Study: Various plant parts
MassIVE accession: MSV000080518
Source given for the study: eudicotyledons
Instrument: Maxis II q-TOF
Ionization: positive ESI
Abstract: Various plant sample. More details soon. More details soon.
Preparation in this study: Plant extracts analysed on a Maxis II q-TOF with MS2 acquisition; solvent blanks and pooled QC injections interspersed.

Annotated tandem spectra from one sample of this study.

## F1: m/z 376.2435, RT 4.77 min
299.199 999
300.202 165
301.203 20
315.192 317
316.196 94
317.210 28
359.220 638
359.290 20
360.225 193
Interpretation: C22H34NO4+; most likely C22H30O4 as [M+NH4]+. No structure assigned.
Annotated peaks: 299.199: C20H27O2+ (C2H7NO2 lost); 315.192: C20H27O3+ (C2H7NO lost); 359.220: C22H31O4+ (NH3 lost)

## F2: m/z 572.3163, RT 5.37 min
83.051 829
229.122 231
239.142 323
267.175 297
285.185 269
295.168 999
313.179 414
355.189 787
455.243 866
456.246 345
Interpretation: C32H46NO8+; most likely C32H42O8 as [M+NH4]+. No structure assigned. Class: Prenol lipids.
Annotated peaks: 229.122: C15H17O2+; 239.142: C17H19O+; 267.175: C19H23O+; 285.185: C19H25O2+; 295.168: C20H23O2+; 313.179: C20H25O3+; 355.189: C22H27O4+; 455.243: C27H35O6+

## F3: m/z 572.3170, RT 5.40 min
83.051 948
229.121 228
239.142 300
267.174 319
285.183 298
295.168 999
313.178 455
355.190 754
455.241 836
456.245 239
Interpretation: C32H46NO8+; most likely C32H42O8 as [M+NH4]+. No structure assigned. Class: Prenol lipids.
Annotated peaks: 229.121: C15H17O2+; 239.142: C17H19O+; 267.174: C19H23O+; 285.183: C19H25O2+; 295.168: C20H23O2+; 313.178: C20H25O3+; 355.190: C22H27O4+; 455.241: C27H35O6+

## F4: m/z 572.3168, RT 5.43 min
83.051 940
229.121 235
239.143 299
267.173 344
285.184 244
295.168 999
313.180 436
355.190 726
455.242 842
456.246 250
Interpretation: C32H46NO8+; most likely C32H42O8 as [M+NH4]+. No structure assigned. Class: Prenol lipids.
Annotated peaks: 229.121: C15H17O2+; 239.143: C17H19O+; 267.173: C19H23O+; 285.184: C19H25O2+; 295.168: C20H23O2+; 313.180: C20H25O3+; 355.190: C22H27O4+; 455.242: C27H35O6+

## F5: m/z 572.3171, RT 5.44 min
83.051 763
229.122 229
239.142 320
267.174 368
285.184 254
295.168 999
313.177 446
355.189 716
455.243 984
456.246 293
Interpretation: C32H46NO8+; most likely C32H42O8 as [M+NH4]+. No structure assigned. Class: Prenol lipids.
Annotated peaks: 229.122: C15H17O2+; 239.142: C17H19O+; 267.174: C19H23O+; 285.184: C19H25O2+; 295.168: C20H23O2+; 313.177: C20H25O3+; 355.189: C22H27O4+; 455.243: C27H35O6+

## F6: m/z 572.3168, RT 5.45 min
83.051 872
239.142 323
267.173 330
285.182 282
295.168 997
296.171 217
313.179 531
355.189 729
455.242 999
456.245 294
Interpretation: C32H46NO8+; most likely C32H42O8 as [M+NH4]+. No structure assigned.
Annotated peaks: 239.142: C17H19O+; 267.173: C19H23O+; 285.182: C19H25O2+; 295.168: C20H23O2+; 313.179: C20H25O3+; 355.189: C22H27O4+; 455.242: C27H35O6+

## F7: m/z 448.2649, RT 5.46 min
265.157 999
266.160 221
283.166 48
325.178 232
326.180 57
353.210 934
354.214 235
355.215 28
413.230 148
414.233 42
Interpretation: No confident match or formula.

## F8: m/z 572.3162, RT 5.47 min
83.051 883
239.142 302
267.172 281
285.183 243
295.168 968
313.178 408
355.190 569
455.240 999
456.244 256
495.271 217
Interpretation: C32H46NO8+; most likely C32H42O8 as [M+NH4]+. No structure assigned. Class: Prenol lipids.
Annotated peaks: 239.142: C17H19O+; 267.172: C19H23O+; 285.183: C19H25O2+; 295.168: C20H23O2+; 313.178: C20H25O3+; 355.190: C22H27O4+; 455.240: C27H35O6+; 495.271: C30H39O6+ (C2H7NO2 lost)

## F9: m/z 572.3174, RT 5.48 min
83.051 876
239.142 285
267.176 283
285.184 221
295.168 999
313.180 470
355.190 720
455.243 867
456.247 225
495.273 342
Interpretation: C32H46NO8+; most likely C32H42O8 as [M+NH4]+. No structure assigned. Class: Prenol lipids.
Annotated peaks: 239.142: C17H19O+; 267.176: C19H23O+; 285.184: C19H25O2+; 295.168: C20H23O2+; 313.180: C20H25O3+; 355.190: C22H27O4+; 455.243: C27H35O6+; 495.273: C30H39O6+ (C2H7NO2 lost)

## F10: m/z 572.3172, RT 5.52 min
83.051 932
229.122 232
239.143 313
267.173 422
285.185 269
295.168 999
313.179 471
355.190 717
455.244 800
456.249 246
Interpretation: C32H46NO8+; most likely C32H42O8 as [M+NH4]+. No structure assigned. Class: Prenol lipids.
Annotated peaks: 229.122: C15H17O2+; 239.143: C17H19O+; 267.173: C19H23O+; 285.185: C19H25O2+; 295.168: C20H23O2+; 313.179: C20H25O3+; 355.190: C22H27O4+; 455.244: C27H35O6+

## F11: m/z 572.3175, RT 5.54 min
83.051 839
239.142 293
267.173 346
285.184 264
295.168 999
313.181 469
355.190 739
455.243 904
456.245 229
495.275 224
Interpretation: C32H46NO8+; most likely C32H42O8 as [M+NH4]+. No structure assigned. Class: Prenol lipids.
Annotated peaks: 239.142: C17H19O+; 267.173: C19H23O+; 285.184: C19H25O2+; 295.168: C20H23O2+; 313.181: C20H25O3+; 355.190: C22H27O4+; 455.243: C27H35O6+; 495.275: C30H39O6+ (C2H7NO2 lost)

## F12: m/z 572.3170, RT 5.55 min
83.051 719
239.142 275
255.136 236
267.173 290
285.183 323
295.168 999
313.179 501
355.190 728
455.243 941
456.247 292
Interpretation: C32H46NO8+; most likely C32H42O8 as [M+NH4]+. No structure assigned. Class: Prenol lipids.
Annotated peaks: 239.142: C17H19O+; 255.136: C17H19O2+; 267.173: C19H23O+; 285.183: C19H25O2+; 295.168: C20H23O2+; 313.179: C20H25O3+; 355.190: C22H27O4+; 455.243: C27H35O6+

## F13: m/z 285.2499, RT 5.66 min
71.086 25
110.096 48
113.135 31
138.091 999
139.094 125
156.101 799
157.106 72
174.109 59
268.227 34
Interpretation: C16H33N2O2+; most likely C16H29NO2 as [M+NH4]+. No structure assigned.
Annotated peaks: 110.096: C7H12N+; 138.091: C8H12NO+; 156.101: C8H14NO2+
Candidates for C16H29NO2 [M+NH4]+, with the chance of each: CCCCCCCCOC(=O)CCCCCCC#N (in silico), p=14%; CCCCC(CC)COC(=O)CCCCCCC#N (in silico), p=5%; something else, p=81%

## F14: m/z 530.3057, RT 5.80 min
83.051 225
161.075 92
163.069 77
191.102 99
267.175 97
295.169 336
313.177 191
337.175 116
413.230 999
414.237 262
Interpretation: No confident match or formula.

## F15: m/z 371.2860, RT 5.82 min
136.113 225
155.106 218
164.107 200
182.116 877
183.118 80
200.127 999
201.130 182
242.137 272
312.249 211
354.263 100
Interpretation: C20H39N2O4+; most likely C20H35NO4 as [M+NH4]+. No structure assigned. Class: Fatty Acyls.
Annotated peaks: 136.113: C9H14N+; 155.106: C9H15O2+; 164.107: C10H14NO+; 182.116: C10H16NO2+; 200.127: C10H18NO3+; 242.137: C12H20NO4+; 312.249: C18H34NO3+ (C2H5NO lost); 354.263: C20H36NO4+ (NH3 lost)

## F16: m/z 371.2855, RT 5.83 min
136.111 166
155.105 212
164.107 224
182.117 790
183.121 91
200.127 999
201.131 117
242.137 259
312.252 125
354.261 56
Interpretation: C20H39N2O4+; most likely C20H35NO4 as [M+NH4]+. No structure assigned.
Annotated peaks: 136.111: C9H14N+; 155.105: C9H15O2+; 164.107: C10H14NO+; 182.117: C10H16NO2+; 200.127: C10H18NO3+; 242.137: C12H20NO4+; 312.252: C18H34NO3+ (C2H5NO lost); 354.261: C20H36NO4+ (NH3 lost)

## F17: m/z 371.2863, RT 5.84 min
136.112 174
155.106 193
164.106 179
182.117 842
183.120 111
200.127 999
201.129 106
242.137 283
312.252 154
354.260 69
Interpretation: C20H39N2O4+; most likely C20H35NO4 as [M+NH4]+. No structure assigned. Class: Fatty Acyls.
Annotated peaks: 136.112: C9H14N+; 155.106: C9H15O2+; 164.106: C10H14NO+; 182.117: C10H16NO2+; 200.127: C10H18NO3+; 242.137: C12H20NO4+; 312.252: C18H34NO3+ (C2H5NO lost); 354.260: C20H36NO4+ (NH3 lost)

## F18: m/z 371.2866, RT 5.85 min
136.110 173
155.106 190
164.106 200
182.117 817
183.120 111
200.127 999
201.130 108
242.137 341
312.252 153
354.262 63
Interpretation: C20H39N2O4+; most likely C20H35NO4 as [M+NH4]+. No structure assigned. Class: Fatty Acyls.
Annotated peaks: 136.110: C9H14N+; 155.106: C9H15O2+; 164.106: C10H14NO+; 182.117: C10H16NO2+; 200.127: C10H18NO3+; 242.137: C12H20NO4+; 312.252: C18H34NO3+ (C2H5NO lost); 354.262: C20H36NO4+ (NH3 lost)

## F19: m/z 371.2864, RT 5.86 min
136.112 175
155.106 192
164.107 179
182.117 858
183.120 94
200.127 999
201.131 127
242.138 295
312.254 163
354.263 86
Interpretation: C20H39N2O4+; most likely C20H35NO4 as [M+NH4]+. No structure assigned. Class: Fatty Acyls.
Annotated peaks: 136.112: C9H14N+; 155.106: C9H15O2+; 164.107: C10H14NO+; 182.117: C10H16NO2+; 200.127: C10H18NO3+; 242.138: C12H20NO4+; 312.254: C18H34NO3+ (C2H5NO lost); 354.263: C20H36NO4+ (NH3 lost)

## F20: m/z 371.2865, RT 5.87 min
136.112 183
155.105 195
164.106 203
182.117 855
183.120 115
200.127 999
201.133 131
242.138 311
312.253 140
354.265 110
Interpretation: C20H39N2O4+; most likely C20H35NO4 as [M+NH4]+. No structure assigned.
Annotated peaks: 136.112: C9H14N+; 155.105: C9H15O2+; 164.106: C10H14NO+; 182.117: C10H16NO2+; 200.127: C10H18NO3+; 242.138: C12H20NO4+; 312.253: C18H34NO3+ (C2H5NO lost); 354.265: C20H36NO4+ (NH3 lost)

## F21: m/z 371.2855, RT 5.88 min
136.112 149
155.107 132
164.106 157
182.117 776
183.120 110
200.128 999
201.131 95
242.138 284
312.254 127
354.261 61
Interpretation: C20H39N2O4+; most likely C20H35NO4 as [M+NH4]+. No structure assigned. Class: Fatty Acyls.
Annotated peaks: 136.112: C9H14N+; 155.107: C9H15O2+; 164.106: C10H14NO+; 182.117: C10H16NO2+; 200.128: C10H18NO3+; 242.138: C12H20NO4+; 312.254: C18H34NO3+ (C2H5NO lost); 354.261: C20H36NO4+ (NH3 lost)

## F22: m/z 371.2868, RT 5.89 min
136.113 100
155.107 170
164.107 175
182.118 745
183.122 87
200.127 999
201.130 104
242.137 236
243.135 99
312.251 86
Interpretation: Composition C20H39N2O4+; not identified further. Class: Fatty Acyls.
Annotated peaks: 136.113: C9H14N+; 155.107: C9H15O2+; 164.107: C10H14NO+; 182.118: C10H16NO2+; 200.127: C10H18NO3+; 242.137: C12H20NO4+; 243.135: C11H19N2O4+; 312.251: C18H34NO3+ (C2H5NO lost)

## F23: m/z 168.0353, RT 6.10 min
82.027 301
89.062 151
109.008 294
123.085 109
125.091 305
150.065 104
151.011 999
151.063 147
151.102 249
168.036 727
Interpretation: No confident match or formula.

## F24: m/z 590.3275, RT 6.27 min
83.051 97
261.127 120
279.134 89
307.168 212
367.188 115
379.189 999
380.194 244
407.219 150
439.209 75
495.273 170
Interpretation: Unassigned.

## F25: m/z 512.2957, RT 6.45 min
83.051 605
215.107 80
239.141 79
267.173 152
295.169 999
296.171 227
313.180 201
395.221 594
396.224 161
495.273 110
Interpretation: Unassigned.

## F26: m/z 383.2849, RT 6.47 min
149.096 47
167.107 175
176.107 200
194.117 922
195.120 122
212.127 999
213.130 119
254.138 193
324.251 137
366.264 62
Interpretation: C21H39N2O4+; most likely C21H35NO4 as [M+NH4]+. No structure assigned.
Annotated peaks: 149.096: C10H13O+; 167.107: C10H15O2+; 176.107: C11H14NO+; 194.117: C11H16NO2+; 212.127: C11H18NO3+; 254.138: C13H20NO4+; 324.251: C19H34NO3+ (C2H5NO lost); 366.264: C21H36NO4+ (NH3 lost)

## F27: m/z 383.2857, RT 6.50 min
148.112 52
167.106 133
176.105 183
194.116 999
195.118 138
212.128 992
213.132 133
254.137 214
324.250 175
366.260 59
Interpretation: C21H39N2O4+; most likely C21H35NO4 as [M+NH4]+. No structure assigned.
Annotated peaks: 148.112: C10H14N+; 167.106: C10H15O2+; 176.105: C11H14NO+; 194.116: C11H16NO2+; 212.128: C11H18NO3+; 254.137: C13H20NO4+; 324.250: C19H34NO3+ (C2H5NO lost); 366.260: C21H36NO4+ (NH3 lost)

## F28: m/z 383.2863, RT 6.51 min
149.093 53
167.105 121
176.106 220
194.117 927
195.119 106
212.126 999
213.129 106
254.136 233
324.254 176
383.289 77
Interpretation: C21H39N2O4+; most likely C21H35NO4 as [M+NH4]+. No structure assigned.
Annotated peaks: 149.093: C5H13N2O3+; 167.105: C10H15O2+; 176.106: C11H14NO+; 194.117: C11H16NO2+; 212.126: C11H18NO3+; 254.136: C13H20NO4+; 324.254: C19H34NO3+ (C2H5NO lost); 383.289: precursor

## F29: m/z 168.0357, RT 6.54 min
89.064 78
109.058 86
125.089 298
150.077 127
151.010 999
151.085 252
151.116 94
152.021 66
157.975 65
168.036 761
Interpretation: Not annotated.

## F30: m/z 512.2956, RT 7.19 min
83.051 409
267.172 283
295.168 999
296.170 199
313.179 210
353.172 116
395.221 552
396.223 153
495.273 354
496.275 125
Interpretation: Not annotated.
